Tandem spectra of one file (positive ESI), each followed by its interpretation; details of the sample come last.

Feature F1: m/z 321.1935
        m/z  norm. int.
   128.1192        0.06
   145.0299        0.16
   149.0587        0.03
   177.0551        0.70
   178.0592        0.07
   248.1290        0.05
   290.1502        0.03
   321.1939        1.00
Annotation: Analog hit: Feruloyl agmatine | COc1cc(C=CC(=O)NCCCCN=C(N)N)ccc1O | [M+H]+ | delta +14.0157 | +CH2. (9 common, 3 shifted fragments) Formula C16H24N4O3, [M+H]+. Most simply one more CH2 (methylated form or homolog), position undetermined. The link is tentative. RT = 1.9 min.
Peak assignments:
- 321.1939 = C16H25N4O3+ precursor
- 290.1502 = C15H20N3O3+ loss of CH5N
- 248.1290 = C14H18NO3+ loss of C2H7N3
- 177.0551 = C10H9O3+
- 149.0587 = C9H9O2+

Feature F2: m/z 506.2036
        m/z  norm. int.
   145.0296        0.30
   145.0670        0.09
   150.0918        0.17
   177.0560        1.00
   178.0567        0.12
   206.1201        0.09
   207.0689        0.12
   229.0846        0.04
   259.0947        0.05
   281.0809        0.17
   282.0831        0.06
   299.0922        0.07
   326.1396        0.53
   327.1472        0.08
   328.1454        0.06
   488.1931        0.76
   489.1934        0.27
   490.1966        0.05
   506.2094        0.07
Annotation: Likely formula C25H31NO10 ([M+H]+, ion C25H32NO10+). RT = 2.0 min.
Peak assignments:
- 488.1931 = C25H30NO9+ loss of H2O
- 326.1396 = C19H20NO4+
- 299.0922 = C17H15O5+
- 281.0809 = C17H13O4+
- 259.0947 = C15H15O4+
- 229.0846 = C14H13O3+
- 177.0560 = C10H9O3+
- 150.0918 = C9H12NO+
- 145.0296 = C9H5O2+

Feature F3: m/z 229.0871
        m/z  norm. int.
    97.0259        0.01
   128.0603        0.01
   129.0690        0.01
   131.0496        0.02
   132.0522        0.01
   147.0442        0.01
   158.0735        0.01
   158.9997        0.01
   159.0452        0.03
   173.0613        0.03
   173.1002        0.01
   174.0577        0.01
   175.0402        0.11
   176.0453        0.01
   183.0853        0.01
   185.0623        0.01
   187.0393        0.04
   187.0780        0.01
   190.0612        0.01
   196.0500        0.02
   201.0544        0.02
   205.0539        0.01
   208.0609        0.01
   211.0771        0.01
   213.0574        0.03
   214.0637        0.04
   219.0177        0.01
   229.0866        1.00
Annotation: Composition C14H13O3+; not identified further. RT = 2.0 min.
Peak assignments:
- 229.0866 = C14H13O3+ precursor
- 211.0771 = C14H11O2+ loss of H2O
- 201.0544 = C12H9O3+ loss of C2H4
- 187.0393 = C11H7O3+ loss of C3H6
- 175.0402 = C10H7O3+ loss of C4H6
- 159.0452 = C10H7O2+ loss of C4H6O
- 147.0442 = C9H7O2+ loss of C5H6O
- 131.0496 = C9H7O+ loss of C5H6O2
- 129.0690 = C10H9+

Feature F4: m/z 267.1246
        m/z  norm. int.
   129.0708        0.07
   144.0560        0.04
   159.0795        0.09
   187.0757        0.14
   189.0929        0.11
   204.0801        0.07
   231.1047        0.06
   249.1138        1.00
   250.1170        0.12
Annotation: Likely formula C14H18O5 ([M+H]+, ion C14H19O5+). RT = 2.2 min.
Peak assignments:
- 249.1138 = C14H17O4+ loss of H2O
- 187.0757 = C12H11O2+ loss of C2H8O3
- 159.0795 = C11H11O+
- 129.0708 = C10H9+

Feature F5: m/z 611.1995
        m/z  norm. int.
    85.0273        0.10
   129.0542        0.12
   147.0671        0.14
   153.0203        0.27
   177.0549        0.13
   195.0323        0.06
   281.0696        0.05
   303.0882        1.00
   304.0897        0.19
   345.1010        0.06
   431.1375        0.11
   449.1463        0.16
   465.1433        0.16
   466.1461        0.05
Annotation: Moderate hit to Hesperidin, COc1ccc(C2CC(=O)c3c(O)cc(OC4OC(COC5OC(C)C(O)C(O)C5O)C(O)C(O)C4O)cc3O2)cc1O; C28H34O15 as [M+H]+. The formula is firmer than the structure. The isomer 7-[(2-O-alpha-L-Rhamnopyranosyl-beta-D-glucopyranosyl)oxy]-4',5-dihydroxy-3'-methoxyflavanone (COc1cc(C2CC(=O)c3c(O)cc(OC4OC(CO)C(O)C(O)C4OC4OC(C)C(O)C(O)C4O)cc3O2)ccc1O) fits about as well. RT = 2.2 min.
Peak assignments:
- 449.1463 = C22H25O10+
- 431.1375 = C15H27O14+
- 345.1010 = C11H21O12+
- 303.0882 = C16H15O6+
- 177.0549 = C10H9O3+
- 129.0542 = C6H9O3+
- 85.0273 = C4H5O2+

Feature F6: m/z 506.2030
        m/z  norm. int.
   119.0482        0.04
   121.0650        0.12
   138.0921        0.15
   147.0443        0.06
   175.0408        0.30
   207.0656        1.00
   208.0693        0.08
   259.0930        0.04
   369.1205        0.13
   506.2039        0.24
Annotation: Likely formula C25H31NO10 ([M+H]+, ion C25H32NO10+). RT = 2.2 min.
Ranked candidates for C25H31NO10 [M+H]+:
- COc1cc(C=CC(=O)OCC2OC(Oc3ccc(CCN)cc3)C(O)C(O)C2O)cc(OC)c1O (in silico) 0.19
- something else 0.81
Peak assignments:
- 506.2039 = C25H32NO10+ precursor
- 207.0656 = C11H11O4+
- 147.0443 = C9H7O2+
- 138.0921 = C8H12NO+
- 121.0650 = C8H9O+
- 119.0482 = C8H7O+

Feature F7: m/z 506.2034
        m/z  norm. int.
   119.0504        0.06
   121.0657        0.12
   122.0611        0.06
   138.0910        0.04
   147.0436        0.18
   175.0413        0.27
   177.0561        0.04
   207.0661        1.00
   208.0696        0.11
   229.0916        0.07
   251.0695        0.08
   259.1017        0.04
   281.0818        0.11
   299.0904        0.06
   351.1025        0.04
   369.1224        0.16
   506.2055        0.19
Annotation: Likely formula C25H31NO10 ([M+H]+, ion C25H32NO10+). RT = 2.2 min.
Ranked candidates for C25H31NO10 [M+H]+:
- COc1cc(C=CC(=O)OCC2OC(Oc3ccc(CCN)cc3)C(O)C(O)C2O)cc(OC)c1O (in silico) 0.16
- COc1cc(C=CC(=O)NCCc2ccc(OC3OC(CO)C(O)C(O)C3O)cc2)cc(OC)c1O (in silico) 0.04
- something else 0.80
Peak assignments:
- 506.2055 = C25H32NO10+ precursor
- 299.0904 = C17H15O5+
- 281.0818 = C17H13O4+
- 259.1017 = C8H19O9+
- 251.0695 = C16H11O3+
- 229.0916 = C7H17O8+
- 207.0661 = C11H11O4+
- 147.0436 = C9H7O2+
- 138.0910 = C8H12NO+
- 122.0611 = C7H8NO+
- 121.0657 = C8H9O+
- 119.0504 = C8H7O+

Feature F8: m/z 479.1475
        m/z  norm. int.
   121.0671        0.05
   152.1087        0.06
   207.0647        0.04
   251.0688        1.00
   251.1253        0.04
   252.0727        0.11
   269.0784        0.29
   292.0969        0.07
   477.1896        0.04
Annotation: Composition C28H24NaO6+; not identified further. RT = 2.2 min.
Peak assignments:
- 207.0647 = C11H11O4+

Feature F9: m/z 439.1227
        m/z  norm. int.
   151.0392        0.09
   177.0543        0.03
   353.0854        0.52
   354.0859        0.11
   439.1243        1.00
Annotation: Likely formula C18H24O11 ([M+Na]+, ion C18H24NaO11+). RT = 2.3 min.
Ranked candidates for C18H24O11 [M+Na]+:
- COc1cc(C(=O)OCC2OC(OC(C)(C)C(=O)O)C(O)C(O)C2O)ccc1O (in silico) 0.22
- something else 0.78
Peak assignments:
- 439.1243 = C18H24NaO11+ precursor
- 177.0543 = C10H9O3+
- 151.0392 = C8H7O3+

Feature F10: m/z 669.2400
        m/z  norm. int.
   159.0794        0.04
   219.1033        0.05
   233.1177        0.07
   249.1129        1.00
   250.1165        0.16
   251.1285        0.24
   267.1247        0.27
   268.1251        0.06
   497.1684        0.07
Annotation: Likely formula C31H40O16 ([M+H]+, ion C31H41O16+). RT = 2.4 min.
Ranked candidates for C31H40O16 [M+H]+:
- COc1cc(C2c3c(cc(OC)c(O)c3OC)CC(CO)C2COC2OC(COC(=O)CC(=O)O)C(O)C(O)C2O)cc(OC)c1O (in silico) 0.16
- COc1cc(C2c3c(cc(OC)c(O)c3OC)CC(COC3OC(COC(=O)CC(=O)O)C(O)C(O)C3O)C2CO)cc(OC)c1O (in silico) 0.04
- something else 0.80
Peak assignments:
- 497.1684 = C23H29O12+
- 267.1247 = C14H19O5+
- 251.1285 = C14H19O4+
- 249.1129 = C14H17O4+
- 233.1177 = C14H17O3+
- 219.1033 = C13H15O3+
- 159.0794 = C11H11O+

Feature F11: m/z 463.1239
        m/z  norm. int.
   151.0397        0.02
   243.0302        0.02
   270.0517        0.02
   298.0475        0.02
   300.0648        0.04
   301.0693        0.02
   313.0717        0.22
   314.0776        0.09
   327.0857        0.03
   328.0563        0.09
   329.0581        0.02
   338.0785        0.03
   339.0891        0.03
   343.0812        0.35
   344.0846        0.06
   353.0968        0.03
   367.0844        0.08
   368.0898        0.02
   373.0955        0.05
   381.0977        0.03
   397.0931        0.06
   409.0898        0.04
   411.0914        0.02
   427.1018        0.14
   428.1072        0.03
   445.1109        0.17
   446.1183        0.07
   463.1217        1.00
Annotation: Composition C22H23O11+; not identified further. Likely class: Flavonoids. RT = 2.5 min.
Peak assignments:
- 445.1109 = C22H21O10+ loss of H2O
- 427.1018 = C22H19O9+ loss of 2 H2O
- 411.0914 = C18H19O11+ loss of C4H4
- 409.0898 = C22H17O8+ loss of 3 H2O
- 397.0931 = C21H17O8+ loss of CH6O3
- 381.0977 = C21H17O7+ loss of CH6O4
- 343.0812 = C18H15O7+
- 327.0857 = C18H15O6+
- 313.0717 = C17H13O6+
- 301.0693 = C16H13O6+
- 243.0302 = C13H7O5+
- 151.0397 = C8H7O3+

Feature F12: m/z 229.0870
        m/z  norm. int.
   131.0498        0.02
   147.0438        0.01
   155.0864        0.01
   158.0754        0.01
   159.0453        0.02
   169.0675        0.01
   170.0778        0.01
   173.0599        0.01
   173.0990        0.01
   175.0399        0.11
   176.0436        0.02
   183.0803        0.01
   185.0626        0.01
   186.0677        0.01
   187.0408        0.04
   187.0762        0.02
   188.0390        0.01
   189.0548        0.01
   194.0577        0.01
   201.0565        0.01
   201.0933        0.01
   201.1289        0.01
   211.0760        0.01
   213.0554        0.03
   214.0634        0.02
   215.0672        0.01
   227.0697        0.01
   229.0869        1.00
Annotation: Composition C14H13O3+; not identified further. May be an in-source fragment. RT = 2.6 min.
Peak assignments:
- 229.0869 = C14H13O3+ precursor
- 213.0554 = C13H9O3+ loss of CH4
- 211.0760 = C14H11O2+ loss of H2O
- 189.0548 = C11H9O3+ loss of C3H4
- 187.0762 = C12H11O2+ loss of C2H2O
- 183.0803 = C13H11O+ loss of CH2O2
- 175.0399 = C10H7O3+ loss of C4H6
- 173.0599 = C11H9O2+ loss of C3H4O
- 159.0453 = C10H7O2+ loss of C4H6O
- 155.0864 = C12H11+ loss of C2H2O3
- 147.0438 = C9H7O2+ loss of C5H6O
- 131.0498 = C9H7O+ loss of C5H6O2

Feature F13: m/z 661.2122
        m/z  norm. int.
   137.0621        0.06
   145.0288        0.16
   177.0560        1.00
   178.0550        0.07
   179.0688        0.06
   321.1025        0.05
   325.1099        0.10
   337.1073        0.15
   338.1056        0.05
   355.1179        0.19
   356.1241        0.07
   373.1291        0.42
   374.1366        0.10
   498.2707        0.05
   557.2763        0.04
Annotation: Composition C32H37O15+; not identified further. RT = 2.6 min.
Peak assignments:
- 373.1291 = C20H21O7+
- 355.1179 = C20H19O6+
- 337.1073 = C20H17O5+
- 325.1099 = C12H21O10+
- 321.1025 = C9H21O12+
- 179.0688 = C10H11O3+
- 177.0560 = C10H9O3+
- 145.0288 = C9H5O2+

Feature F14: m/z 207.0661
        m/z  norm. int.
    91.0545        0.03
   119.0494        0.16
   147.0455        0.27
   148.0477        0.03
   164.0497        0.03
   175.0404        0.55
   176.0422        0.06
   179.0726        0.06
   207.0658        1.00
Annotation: Composition C11H11O4+; not identified further. RT = 2.8 min.
Peak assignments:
- 207.0658 = C11H11O4+ precursor
- 175.0404 = C10H7O3+ loss of CH4O
- 119.0494 = C8H7O+ loss of C3H4O3
- 91.0545 = C7H7+

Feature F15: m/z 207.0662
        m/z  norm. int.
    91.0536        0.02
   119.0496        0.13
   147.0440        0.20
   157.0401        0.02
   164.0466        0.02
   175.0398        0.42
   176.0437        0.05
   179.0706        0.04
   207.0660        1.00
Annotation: Composition C11H11O4+; not identified further. RT = 2.8 min.
Peak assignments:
- 207.0660 = C11H11O4+ precursor
- 179.0706 = C10H11O3+ loss of CO
- 175.0398 = C10H7O3+ loss of CH4O
- 147.0440 = C9H7O2+ loss of C2H4O2
- 119.0496 = C8H7O+ loss of C3H4O3
- 91.0536 = C7H7+

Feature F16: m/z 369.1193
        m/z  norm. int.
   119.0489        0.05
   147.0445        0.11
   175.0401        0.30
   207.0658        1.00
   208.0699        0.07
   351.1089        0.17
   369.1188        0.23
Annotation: Composition C17H21O9+; not identified further. RT = 2.8 min.
Peak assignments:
- 369.1188 = C17H21O9+ precursor
- 351.1089 = C17H19O8+ loss of H2O
- 207.0658 = C11H11O4+
- 175.0401 = C10H7O3+
- 147.0445 = C9H7O2+
- 119.0489 = C8H7O+

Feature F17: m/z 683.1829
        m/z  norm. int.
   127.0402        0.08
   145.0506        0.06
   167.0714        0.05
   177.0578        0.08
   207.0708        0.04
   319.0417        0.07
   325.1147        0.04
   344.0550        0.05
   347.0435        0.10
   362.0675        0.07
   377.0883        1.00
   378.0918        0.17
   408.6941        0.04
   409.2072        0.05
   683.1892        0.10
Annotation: Likely formula C30H34O18 ([M+H]+, ion C30H35O18+). RT = 3.0 min.
Peak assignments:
- 683.1892 = C30H35O18+ precursor
- 377.0883 = C18H17O9+
- 347.0435 = C9H15O14+
- 325.1147 = C12H21O10+
- 319.0417 = C15H11O8+
- 167.0714 = C9H11O3+
- 145.0506 = C6H9O4+
- 127.0402 = C6H7O3+

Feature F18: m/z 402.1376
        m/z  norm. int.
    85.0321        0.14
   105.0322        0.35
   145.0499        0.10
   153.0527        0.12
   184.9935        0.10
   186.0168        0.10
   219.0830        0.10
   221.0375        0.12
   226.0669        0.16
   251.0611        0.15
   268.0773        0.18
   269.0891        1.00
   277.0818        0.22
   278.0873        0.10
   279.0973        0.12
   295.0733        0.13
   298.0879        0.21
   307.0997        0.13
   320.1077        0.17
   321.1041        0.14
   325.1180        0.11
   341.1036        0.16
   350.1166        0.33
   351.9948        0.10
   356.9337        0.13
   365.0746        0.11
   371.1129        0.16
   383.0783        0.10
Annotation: No annotation. RT = 3.6 min

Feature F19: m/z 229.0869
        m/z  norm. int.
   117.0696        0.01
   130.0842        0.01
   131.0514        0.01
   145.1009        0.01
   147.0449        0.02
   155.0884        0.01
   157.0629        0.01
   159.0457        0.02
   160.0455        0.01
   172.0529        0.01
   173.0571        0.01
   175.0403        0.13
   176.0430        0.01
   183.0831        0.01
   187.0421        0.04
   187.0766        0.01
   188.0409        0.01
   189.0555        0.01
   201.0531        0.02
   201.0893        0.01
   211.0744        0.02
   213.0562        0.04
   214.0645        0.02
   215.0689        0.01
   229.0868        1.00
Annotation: Likely formula C14H12O3 ([M+H]+, ion C14H13O3+). RT = 3.7 min.
Ranked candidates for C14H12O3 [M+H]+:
- Seselin, CC1(C)C=Cc2c(ccc3ccc(=O)oc23)O1 0.19
- Xanthyletin, CC1(C)C=Cc2cc3ccc(=O)oc3cc2O1 0.11
- something else 0.70
Peak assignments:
- 229.0868 = C14H13O3+ precursor
- 213.0562 = C13H9O3+ loss of CH4
- 211.0744 = C14H11O2+ loss of H2O
- 201.0893 = C13H13O2+ loss of CO
- 201.0531 = C12H9O3+ loss of C2H4
- 189.0555 = C11H9O3+ loss of C3H4
- 187.0766 = C12H11O2+ loss of C2H2O
- 175.0403 = C10H7O3+ loss of C4H6
- 147.0449 = C9H7O2+ loss of C5H6O
- 145.1009 = C11H13+ loss of C3O3
- 117.0696 = C9H9+

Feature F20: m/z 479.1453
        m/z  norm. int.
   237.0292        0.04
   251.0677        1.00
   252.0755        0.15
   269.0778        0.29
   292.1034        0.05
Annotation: Composition C28H24NaO6+; not identified further. RT = 3.7 min.
Peak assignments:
- 269.0778 = C14H14NaO4+

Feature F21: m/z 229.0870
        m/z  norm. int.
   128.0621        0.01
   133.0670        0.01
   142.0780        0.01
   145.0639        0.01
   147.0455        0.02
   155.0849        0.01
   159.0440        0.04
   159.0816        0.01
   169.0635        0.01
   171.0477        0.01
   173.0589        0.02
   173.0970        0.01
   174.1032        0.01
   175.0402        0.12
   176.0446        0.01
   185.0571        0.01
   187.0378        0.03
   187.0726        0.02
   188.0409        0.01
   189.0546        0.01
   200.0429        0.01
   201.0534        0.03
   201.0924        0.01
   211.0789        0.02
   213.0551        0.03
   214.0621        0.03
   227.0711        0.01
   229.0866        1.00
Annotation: Composition C14H13O3+; not identified further. RT = 3.7 min.
Peak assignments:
- 229.0866 = C14H13O3+ precursor
- 213.0551 = C13H9O3+ loss of CH4
- 201.0924 = C13H13O2+ loss of CO
- 201.0534 = C12H9O3+ loss of C2H4
- 189.0546 = C11H9O3+ loss of C3H4
- 187.0378 = C11H7O3+ loss of C3H6
- 175.0402 = C10H7O3+ loss of C4H6
- 173.0970 = C12H13O+ loss of C2O2
- 173.0589 = C11H9O2+ loss of C3H4O
- 169.0635 = C12H9O+ loss of C2H4O2
- 159.0816 = C11H11O+ loss of C3H2O2
- 159.0440 = C10H7O2+ loss of C4H6O
- 155.0849 = C12H11+ loss of C2H2O3
- 145.0639 = C10H9O+ loss of C4H4O2

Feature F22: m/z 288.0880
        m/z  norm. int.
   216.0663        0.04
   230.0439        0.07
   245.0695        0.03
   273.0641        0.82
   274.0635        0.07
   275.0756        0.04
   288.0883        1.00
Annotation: Likely formula C15H13NO5 ([M+H]+, ion C15H14NO5+). RT = 4.2 min.
Peak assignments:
- 288.0883 = C15H14NO5+ precursor
- 230.0439 = C12H8NO4+ loss of C3H6O
- 216.0663 = C12H10NO3+ loss of C3H4O2

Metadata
Organism: Citrus sinensis
Acquired on: maXis 4G
Preparation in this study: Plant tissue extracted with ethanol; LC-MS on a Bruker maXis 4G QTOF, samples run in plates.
Hlb disease rating: 1.5
Health: Survivor
Strain: Hamlin
Material: Budwood
Genotype: rootstock: Swingle
Title: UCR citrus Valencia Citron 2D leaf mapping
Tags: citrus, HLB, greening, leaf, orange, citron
